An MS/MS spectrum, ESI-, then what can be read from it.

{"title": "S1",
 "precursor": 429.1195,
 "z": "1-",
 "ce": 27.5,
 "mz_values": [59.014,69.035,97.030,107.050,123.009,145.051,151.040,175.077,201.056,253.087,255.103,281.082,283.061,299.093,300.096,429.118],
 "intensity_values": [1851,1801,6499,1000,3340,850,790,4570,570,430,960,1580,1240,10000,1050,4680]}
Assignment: C22H21O9-; most likely C22H22O9 as [M-H]-. No structure assigned. (p = 0.78).
Fragment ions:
  429.118 precursor
  299.093 C17H15O5- (loss of C5H6O4)
  283.061 C16H11O5- (loss of C6H10O4)
  281.082 C17H13O4- (loss of C5H8O5)
  255.103 C16H15O3- (loss of C6H6O6)
  253.087 C16H13O3- (loss of C6H8O6)
  201.056 C12H9O3-
  175.077 C11H11O2-
  151.040 C8H7O3-
  145.051 C6H9O4-
  107.050 C7H7O-
  97.030 C5H5O2-
  69.035 C4H5O-
  59.014 C2H3O2-

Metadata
Species named by the depositors: Amorpha fruticosa
Mass spectrometer: Q Exactive
Dataset: Reference metabolome of Amorpha fruticosa, several tissues, redundant spectra removed
